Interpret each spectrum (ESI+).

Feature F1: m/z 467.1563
++++ (>60%): 203.0344 [C11H7O4+] 305.1031 [C16H17O6+]
+++ (25-60%): 201.0191 287.0934 [C16H15O5+]
++ (5-25%): 147.0441 [C9H7O2+] 159.0461 173.0261 202.0255 204.0382 306.1100
Assignment: Ion C22H27O11+, likely [M+H]+ of C22H26O11; structure open. Likely class: Coumarins and derivatives. Estimated probability 0.98. Observed at 2.3 min.
Structure candidates for C22H26O11 [M+H]+, most likely first: CC(C)(OC1OC(CO)C(O)C(O)C1O)C(O)COc1c2ccoc2cc2oc(=O)ccc12, p=0.27; CC(C)(OC1OC(CO)C(O)C(O)C1O)C(O)COc1c2occc2cc2ccc(=O)oc12, p=0.04; something else, p=0.69

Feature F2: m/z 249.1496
++++ (>60%): 231.1387 [C15H19O2+ loss of H2O]
+++ (25-60%): 130.0776 131.0852 [C10H11+] 145.1012 [C11H13+]
++ (5-25%): 105.0702 [C8H9+] 115.0564 116.0622 146.1065 159.0828 173.0978 [C12H13O+ loss of C3H8O2]
Assignment: Ion formula C15H21O3+; adduct and structure open. Estimated probability 1.00. Observed at 2.5 min.

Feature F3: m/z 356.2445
++++ (>60%): 303.1963 [C19H27O3+ loss of 2 H2O + NH3]
+++ (25-60%): 321.2083 [C19H29O4+ loss of H2O + NH3]
++ (5-25%): 95.0508 [C6H7O+] 121.0656 [C8H9O+] 121.1018 [C9H13+] 133.1015 [C10H13+] 147.1163 [C11H15+] 159.1166 [C12H15+] 207.1387 [C13H19O2+] 285.1866 [C19H25O2+ loss of H9NO3]
Assignment: Ion C19H34NO5+, likely [M+NH4]+ of C19H30O5; structure open. Estimated probability 0.93. Observed at 3.2 min.

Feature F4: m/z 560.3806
++++ (>60%): 103.0396 [C4H7O3+]
+++ (25-60%): 121.0641 [C8H9O+] 135.0803 [C9H11O+] 175.0988 247.2085 [C17H27O+] 285.1716 [C15H25O5+] 291.2331 [C19H31O2+] 417.2194 543.3555 [C29H51O9+ loss of NH3] 560.3842 [precursor]
Assignment: Ion formula C29H54NO9+; adduct and structure open. Estimated probability 0.97. Observed at 4.1 min.

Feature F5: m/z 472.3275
++++ (>60%): 197.1207 329.1646
+++ (25-60%): 93.0687 [C7H9+] 103.0383 [C4H7O3+]
++ (5-25%): 121.0606 135.0798 [C9H11O+] 179.1115 223.1346 [C13H19O3+] 227.1322 265.1430
Assignment: Ion formula C25H46NO7+; adduct and structure open. Estimated probability 0.96. Observed at 4.1 min.

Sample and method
Mass spectrometer: Maxis II HD Bruker q-TOF
Study design: A spectral library of natural product standards from the NIH NGC collection, analysed by untargeted LC-MS/MS in positive ionization mode. Each run is a pooled well of pure compounds from a 96-well plate, so there are no experimental groups to compare.
Sample: run type: standard
Dataset: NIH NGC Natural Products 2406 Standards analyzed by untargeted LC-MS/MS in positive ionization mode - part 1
